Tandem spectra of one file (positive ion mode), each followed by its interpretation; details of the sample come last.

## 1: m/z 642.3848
mz 67.055; h 186; id C5H7+
mz 69.071; h 75; id C5H9+
mz 79.055; h 131; id C6H7+
mz 81.071; h 172; id C6H9+
mz 91.055; h 199; id C7H7+
mz 93.070; h 170; id C7H9+
mz 95.086; h 125; id C7H11+
mz 105.070; h 205; id C8H9+
mz 107.086; h 93; id C8H11+
mz 117.071; h 74; id C9H9+
mz 119.086; h 130; id C9H11+
mz 131.086; h 154; id C10H11+
mz 143.086; h 86; id C11H11+
mz 145.101; h 99; id C11H13+
mz 353.247; h 71
mz 389.270; h 69; id C24H37O4+
mz 445.295; h 999; id C27H41O5+
mz 463.306; h 270; id C27H43O6+
Assignment: Likely formula C33H52O11 ([M+NH4]+, ion C33H56NO11+). Collision energy 27.5.

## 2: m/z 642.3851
mz 67.055; h 162; id C5H7+
mz 79.055; h 128; id C6H7+
mz 81.071; h 163; id C6H9+
mz 91.055; h 163; id C7H7+
mz 93.071; h 144; id C7H9+
mz 95.086; h 104; id C7H11+
mz 105.070; h 199; id C8H9+
mz 107.086; h 80; id C8H11+
mz 117.070; h 90; id C9H9+
mz 119.086; h 97; id C9H11+
mz 129.070; h 73; id C10H9+
mz 131.086; h 147; id C10H11+
mz 133.101; h 60; id C10H13+
mz 145.101; h 89; id C11H13+
mz 371.258; h 54; id C24H35O3+
mz 389.269; h 61
mz 445.295; h 999; id C27H41O5+
mz 463.305; h 193; id C27H43O6+
Assignment: Likely formula C33H52O11 ([M+NH4]+, ion C33H56NO11+). Collision energy 27.5.

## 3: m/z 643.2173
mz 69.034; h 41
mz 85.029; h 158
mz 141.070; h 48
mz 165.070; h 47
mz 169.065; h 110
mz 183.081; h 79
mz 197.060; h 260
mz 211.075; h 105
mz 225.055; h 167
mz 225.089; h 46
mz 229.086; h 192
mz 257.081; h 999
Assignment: No confident match or formula. Collision energy 27.5.

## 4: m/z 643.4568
mz 67.055; h 538; id C5H7+
mz 79.055; h 499; id C6H7+
mz 81.071; h 999; id C6H9+
mz 91.055; h 679; id C7H7+
mz 93.070; h 533; id C7H9+
mz 95.086; h 448; id C7H11+
mz 105.070; h 629; id C8H9+
mz 107.086; h 314; id C8H11+
mz 119.086; h 576; id C9H11+
mz 121.101; h 292; id C9H13+
mz 133.101; h 433; id C10H13+
mz 147.117; h 499; id C11H15+
mz 161.133; h 279; id C12H17+
mz 241.195; h 282; id C18H25+
mz 259.206; h 478; id C18H27O+
mz 275.201; h 386; id C18H27O2+
mz 333.242; h 490
mz 367.249; h 269; id C21H35O5+
Assignment: Composition C39H63O7+; not identified further. Collision energy 27.5.

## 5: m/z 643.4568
mz 55.055; h 491; id C4H7+
mz 67.055; h 763; id C5H7+
mz 79.055; h 863; id C6H7+
mz 81.071; h 999; id C6H9+
mz 83.086; h 268; id C6H11+
mz 91.055; h 544; id C7H7+
mz 93.070; h 767; id C7H9+
mz 95.086; h 409; id C7H11+
mz 97.102; h 426; id C7H13+
mz 105.070; h 332; id C8H9+
mz 107.086; h 438; id C8H11+
mz 119.086; h 326; id C9H11+
mz 121.101; h 284; id C9H13+
mz 125.096; h 430; id C8H13O+
mz 189.112; h 658; id C9H17O4+
mz 273.185; h 334; id C18H25O2+
mz 291.195; h 488; id C18H27O3+
mz 347.222; h 261; id C21H31O4+
Assignment: Composition C39H63O7+; not identified further. Collision energy 27.5.

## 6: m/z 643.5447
mz 67.055; h 389; id C5H7+
mz 69.071; h 281; id C5H9+
mz 79.055; h 305; id C6H7+
mz 81.071; h 999; id C6H9+
mz 91.055; h 297; id C7H7+
mz 93.070; h 601; id C7H9+
mz 95.086; h 790; id C7H11+
mz 105.070; h 490; id C8H9+
mz 107.086; h 669; id C8H11+
mz 109.102; h 584; id C8H13+
mz 119.086; h 477; id C9H11+
mz 121.102; h 449; id C9H13+
mz 133.101; h 357; id C10H13+
mz 135.117; h 320; id C10H15+
mz 145.101; h 303; id C11H13+
mz 147.117; h 317; id C11H15+
mz 149.133; h 246; id C11H17+
mz 159.117; h 263; id C12H15+
Assignment: Precursor ion composition C45H71O2+; no structure assigned. Collision energy 27.5.

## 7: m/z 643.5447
mz 67.055; h 399; id C5H7+
mz 69.071; h 269; id C5H9+
mz 79.055; h 287; id C6H7+
mz 81.071; h 999; id C6H9+
mz 91.055; h 295; id C7H7+
mz 93.070; h 560; id C7H9+
mz 95.086; h 755; id C7H11+
mz 105.070; h 569; id C8H9+
mz 107.086; h 644; id C8H11+
mz 109.102; h 554; id C8H13+
mz 119.086; h 475; id C9H11+
mz 121.101; h 434; id C9H13+
mz 123.117; h 252; id C9H15+
mz 133.101; h 353; id C10H13+
mz 135.117; h 335; id C10H15+
mz 145.101; h 274; id C11H13+
mz 147.117; h 299; id C11H15+
mz 159.117; h 290; id C12H15+
Assignment: The ion is best explained as C45H71O2+. Collision energy 27.5.

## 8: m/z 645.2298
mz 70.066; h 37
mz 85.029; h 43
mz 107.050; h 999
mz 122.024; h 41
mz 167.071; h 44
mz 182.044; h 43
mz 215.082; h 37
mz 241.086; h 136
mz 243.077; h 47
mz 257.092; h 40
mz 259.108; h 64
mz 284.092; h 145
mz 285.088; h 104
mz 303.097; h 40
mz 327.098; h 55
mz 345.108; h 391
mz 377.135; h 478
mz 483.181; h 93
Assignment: Not annotated. Collision energy 27.5.

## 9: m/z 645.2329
mz 85.029; h 54; id C4H5O2+
mz 153.070; h 72; id C12H9+
mz 165.070; h 75; id C13H9+
mz 169.065; h 40; id C12H9O+
mz 170.073; h 63
mz 181.065; h 137; id C13H9O+
mz 182.073; h 63
mz 183.081; h 105; id C13H11O+
mz 185.096; h 59; id C13H13O+
mz 195.080; h 55; id C14H11O+
mz 197.060; h 51; id C13H9O2+
mz 198.068; h 105; id C13H10O2+•
mz 199.076; h 37
mz 213.091; h 827; id C14H13O2+
mz 227.070; h 113; id C14H11O3+
mz 241.086; h 999; id C15H13O3+
mz 242.094; h 387; id C15H14O3+•
mz 257.081; h 78; id C15H13O4+
Assignment: Likely formula C36H36O11 ([M+H]+, ion C36H37O11+). Likely class: Phenanthrenes and derivatives. Collision energy 27.5.

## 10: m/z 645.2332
mz 85.029; h 61; id C4H5O2+
mz 107.050; h 47; id C7H7O+
mz 153.070; h 64; id C12H9+
mz 165.070; h 62; id C13H9+
mz 170.073; h 56
mz 181.065; h 116; id C13H9O+
mz 182.073; h 58
mz 183.081; h 83; id C13H11O+
mz 185.096; h 53; id C13H13O+
mz 195.081; h 41; id C14H11O+
mz 197.060; h 44; id C13H9O2+
mz 198.068; h 71
mz 213.091; h 689; id C14H13O2+
mz 227.070; h 67; id C14H11O3+
mz 241.086; h 999; id C15H13O3+
mz 242.094; h 275; id C15H14O3+•
mz 257.081; h 74; id C15H13O4+
mz 483.178; h 122
Assignment: Likely formula C36H36O11 ([M+H]+, ion C36H37O11+). Likely class: Phenanthrenes and derivatives. Collision energy 27.5.

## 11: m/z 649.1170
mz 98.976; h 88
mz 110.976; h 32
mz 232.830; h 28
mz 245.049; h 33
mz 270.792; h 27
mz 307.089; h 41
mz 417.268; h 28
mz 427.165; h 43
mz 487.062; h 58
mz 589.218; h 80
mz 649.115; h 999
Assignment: Not annotated. Collision energy 27.5.

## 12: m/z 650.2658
mz 90.056; h 189
mz 107.050; h 999; id C7H7O+
mz 184.097; h 45; id C9H14NO3+
mz 202.107; h 81; id C9H16NO4+
mz 220.118; h 500; id C9H18NO5+
Assignment: Best ion formula, uncertain: C28H44NO16+. Collision energy 27.5.

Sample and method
Species named by the depositors: Bletilla striata
Acquired on: Q Exactive
Dataset: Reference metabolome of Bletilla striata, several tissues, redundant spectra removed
